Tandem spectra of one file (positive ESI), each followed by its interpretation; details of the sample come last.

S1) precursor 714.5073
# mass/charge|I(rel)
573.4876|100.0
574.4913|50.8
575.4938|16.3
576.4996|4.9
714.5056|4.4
phosphatidylethanolamine; PE 34:3; C39H72NO8P; [M+H]+. RT 1055 s.
Assigned peaks: m/z 573.4876 C37H65O4+; m/z 714.5056 C39H73NO8P+ precursor

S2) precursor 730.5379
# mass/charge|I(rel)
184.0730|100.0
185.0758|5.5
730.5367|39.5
Fragments are those of a phosphatidylcholine. Mass fits PC 32:2, C40H76NO8P, as [M+H]+. RT 1057 s.
Assigned peaks: m/z 184.0730 C5H15NO4P+; m/z 730.5367 C40H77NO8P+ precursor

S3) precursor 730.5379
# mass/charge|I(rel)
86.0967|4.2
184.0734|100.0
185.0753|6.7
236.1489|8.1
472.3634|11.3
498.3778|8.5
PC 32:2, C40H76NO8P, [M+H]+; phosphatidylcholine by its class-specific fragments. RT 1057 s.
Assigned peaks: m/z 86.0967 C5H12N+; m/z 184.0734 C5H15NO4P+; m/z 236.1489 C10H22NO5+

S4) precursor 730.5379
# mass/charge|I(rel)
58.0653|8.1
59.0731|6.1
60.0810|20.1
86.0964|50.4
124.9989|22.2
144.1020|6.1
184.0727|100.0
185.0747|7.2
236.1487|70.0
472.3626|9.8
Fragments are those of a phosphatidylcholine. Mass fits PC 32:2, C40H76NO8P, as [M+H]+. RT 1057 s.
Assigned peaks: m/z 58.0653 C3H8N+; m/z 60.0810 C3H10N+; m/z 86.0964 C5H12N+; m/z 124.9989 C2H6O4P+; m/z 144.1020 C7H14NO2+; m/z 184.0727 C5H15NO4P+; m/z 236.1487 C10H22NO5+

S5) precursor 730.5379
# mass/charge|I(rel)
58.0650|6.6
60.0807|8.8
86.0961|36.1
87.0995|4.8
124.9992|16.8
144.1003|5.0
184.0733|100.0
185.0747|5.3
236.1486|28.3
Lipid: PC 32:2 (C40H76NO8P, [M+H]+). RT 1061 s.
Assigned peaks: m/z 58.0650 C3H8N+; m/z 60.0807 C3H10N+; m/z 86.0961 C5H12N+; m/z 124.9992 C2H6O4P+; m/z 184.0733 C5H15NO4P+; m/z 236.1486 C10H22NO5+

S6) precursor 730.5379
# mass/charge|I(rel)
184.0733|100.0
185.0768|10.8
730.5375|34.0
The ion is C40H77NO8P+. Likely class: Glycerophospholipids. RT 1064 s.
Assigned peaks: m/z 184.0733 C5H15NO4P+; m/z 730.5375 C40H77NO8P+ precursor

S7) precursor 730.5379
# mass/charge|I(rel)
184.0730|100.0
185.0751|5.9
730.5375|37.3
The ion is C40H77NO8P+. Likely class: Glycerophospholipids. RT 1065 s.
Assigned peaks: m/z 184.0730 C5H15NO4P+; m/z 730.5375 C40H77NO8P+ precursor

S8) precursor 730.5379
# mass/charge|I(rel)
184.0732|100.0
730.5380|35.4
PC 32:2, C40H76NO8P, [M+H]+; phosphatidylcholine by its class-specific fragments. Only the total of carbons and double bonds is known. RT 1072 s.
Assigned peaks: m/z 184.0732 C5H15NO4P+; m/z 730.5380 C40H77NO8P+ precursor

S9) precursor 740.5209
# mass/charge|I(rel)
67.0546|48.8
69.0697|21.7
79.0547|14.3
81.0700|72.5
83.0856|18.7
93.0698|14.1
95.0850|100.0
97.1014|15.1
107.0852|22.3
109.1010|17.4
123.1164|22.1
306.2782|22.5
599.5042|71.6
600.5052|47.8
Fragments are those of a phosphatidylethanolamine. Mass fits PE 36:4, C41H74NO8P, as [M+H]+. RT 1080 s.
Assigned peaks: m/z 67.0546 C5H7+; m/z 69.0697 C5H9+; m/z 79.0547 C6H7+; m/z 81.0700 C6H9+; m/z 83.0856 C6H11+; m/z 93.0698 C7H9+; m/z 95.0850 C7H11+; m/z 97.1014 C7H13+; m/z 107.0852 C8H11+; m/z 109.1010 C8H13+; m/z 123.1164 C9H15+; m/z 306.2782 C20H36NO+; m/z 599.5042 C39H67O4+

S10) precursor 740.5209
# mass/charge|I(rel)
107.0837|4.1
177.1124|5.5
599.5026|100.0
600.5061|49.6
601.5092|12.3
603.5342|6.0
Level 3: PE 36:4 | C41H74NO8P | [M+H]+. Only the total of carbons and double bonds is known. RT 1095 s.
Assigned peaks: m/z 599.5026 C39H67O4+; m/z 603.5342 C39H71O4+

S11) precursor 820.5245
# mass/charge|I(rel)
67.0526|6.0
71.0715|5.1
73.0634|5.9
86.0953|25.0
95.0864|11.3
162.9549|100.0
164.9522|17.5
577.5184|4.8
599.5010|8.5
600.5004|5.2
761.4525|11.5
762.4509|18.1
Unknown. RT 1096 s.

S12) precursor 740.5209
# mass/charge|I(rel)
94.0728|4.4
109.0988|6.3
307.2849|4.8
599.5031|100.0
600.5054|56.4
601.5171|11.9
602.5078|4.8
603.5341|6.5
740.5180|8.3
[M+H]+ of PE 36:4, C41H74NO8P (rule-based lipid annotation). Sum composition; the individual chains are not resolved. RT 1097 s.
Assigned peaks: m/z 599.5031 C39H67O4+; m/z 601.5171 C39H69O4+; m/z 603.5341 C39H71O4+; m/z 740.5180 C41H75NO8P+ precursor

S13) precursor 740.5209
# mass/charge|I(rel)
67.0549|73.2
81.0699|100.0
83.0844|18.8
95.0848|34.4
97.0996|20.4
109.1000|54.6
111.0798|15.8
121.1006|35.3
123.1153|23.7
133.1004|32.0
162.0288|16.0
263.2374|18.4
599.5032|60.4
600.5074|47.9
The ion is C41H75NO8P+. Likely class: Glycerophospholipids. RT 1097 s.
Assigned peaks: m/z 67.0549 C5H7+; m/z 81.0699 C6H9+; m/z 95.0848 C7H11+; m/z 111.0798 C7H11O+; m/z 121.1006 C9H13+; m/z 133.1004 C10H13+; m/z 263.2374 C18H31O+; m/z 599.5032 C39H67O4+

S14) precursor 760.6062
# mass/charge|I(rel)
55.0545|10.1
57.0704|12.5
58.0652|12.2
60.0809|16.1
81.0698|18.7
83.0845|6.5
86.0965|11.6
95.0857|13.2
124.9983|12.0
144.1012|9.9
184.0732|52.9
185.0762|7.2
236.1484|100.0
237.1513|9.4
Level 3: DGTS 36:4 | C46H81NO7 | [M+H]+. RT 1099 s.
Assigned peaks: m/z 55.0545 C4H7+; m/z 57.0704 C4H9+; m/z 58.0652 C3H8N+; m/z 81.0698 C6H9+; m/z 95.0857 C7H11+; m/z 144.1012 C7H14NO2+; m/z 236.1484 C10H22NO5+

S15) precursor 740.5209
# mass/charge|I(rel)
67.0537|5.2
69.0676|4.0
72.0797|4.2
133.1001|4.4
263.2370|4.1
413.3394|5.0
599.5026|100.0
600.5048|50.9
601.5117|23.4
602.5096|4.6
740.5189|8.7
phosphatidylethanolamine; PE 36:4; C41H74NO8P; [M+H]+. RT 1100 s.
Assigned peaks: m/z 67.0537 C5H7+; m/z 263.2370 C18H31O+; m/z 599.5026 C39H67O4+; m/z 740.5189 C41H75NO8P+ precursor

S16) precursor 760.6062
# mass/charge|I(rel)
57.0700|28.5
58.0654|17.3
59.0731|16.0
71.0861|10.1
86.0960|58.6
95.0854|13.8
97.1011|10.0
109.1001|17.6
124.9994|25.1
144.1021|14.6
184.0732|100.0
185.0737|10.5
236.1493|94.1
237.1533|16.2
DGTS or DGTA betaine lipid; DGTS 36:4; C46H81NO7; [M+H]+. RT 1101 s.
Assigned peaks: m/z 57.0700 C4H9+; m/z 58.0654 C3H8N+; m/z 71.0861 C5H11+; m/z 95.0854 C7H11+; m/z 97.1011 C7H13+; m/z 144.1021 C7H14NO2+; m/z 236.1493 C10H22NO5+

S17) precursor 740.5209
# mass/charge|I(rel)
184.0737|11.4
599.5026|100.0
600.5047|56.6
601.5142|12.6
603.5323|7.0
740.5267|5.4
The ion is C41H75NO8P+. Likely class: Glycerophospholipids. RT 1102 s.
Assigned peaks: m/z 184.0737 C5H15NO4P+; m/z 599.5026 C39H67O4+; m/z 740.5267 C41H75NO8P+ precursor

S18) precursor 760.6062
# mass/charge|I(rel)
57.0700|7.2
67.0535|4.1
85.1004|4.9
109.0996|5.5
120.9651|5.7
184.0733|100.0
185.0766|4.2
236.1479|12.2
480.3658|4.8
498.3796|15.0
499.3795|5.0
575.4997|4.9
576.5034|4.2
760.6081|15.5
[M+H]+ of DGTS 36:4, C46H81NO7 (rule-based lipid annotation). RT 1106 s.
Assigned peaks: m/z 57.0700 C4H9+; m/z 67.0535 C5H7+; m/z 85.1004 C6H13+; m/z 498.3796 C28H52NO6+; m/z 499.3795 C32H51O4+; m/z 760.6081 C46H82NO7+ precursor

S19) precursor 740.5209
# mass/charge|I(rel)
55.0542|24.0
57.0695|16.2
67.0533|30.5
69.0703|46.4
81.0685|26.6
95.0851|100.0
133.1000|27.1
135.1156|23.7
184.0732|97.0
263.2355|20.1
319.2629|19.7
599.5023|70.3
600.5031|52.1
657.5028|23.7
The ion is C41H75NO8P+. Likely class: Glycerophospholipids. RT 1108 s.
Assigned peaks: m/z 55.0542 C4H7+; m/z 57.0695 C4H9+; m/z 67.0533 C5H7+; m/z 69.0703 C5H9+; m/z 95.0851 C7H11+; m/z 184.0732 C5H15NO4P+; m/z 319.2629 C21H35O2+; m/z 599.5023 C39H67O4+

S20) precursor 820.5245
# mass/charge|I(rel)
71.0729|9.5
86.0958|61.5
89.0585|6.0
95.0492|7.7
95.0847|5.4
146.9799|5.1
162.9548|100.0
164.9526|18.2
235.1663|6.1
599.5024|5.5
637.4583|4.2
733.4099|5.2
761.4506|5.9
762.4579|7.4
No confident match or formula. RT 1109 s.

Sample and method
Organism: Tolypocladium inflatum
Acquired on: 6545 Q-TOF LC/MS
Study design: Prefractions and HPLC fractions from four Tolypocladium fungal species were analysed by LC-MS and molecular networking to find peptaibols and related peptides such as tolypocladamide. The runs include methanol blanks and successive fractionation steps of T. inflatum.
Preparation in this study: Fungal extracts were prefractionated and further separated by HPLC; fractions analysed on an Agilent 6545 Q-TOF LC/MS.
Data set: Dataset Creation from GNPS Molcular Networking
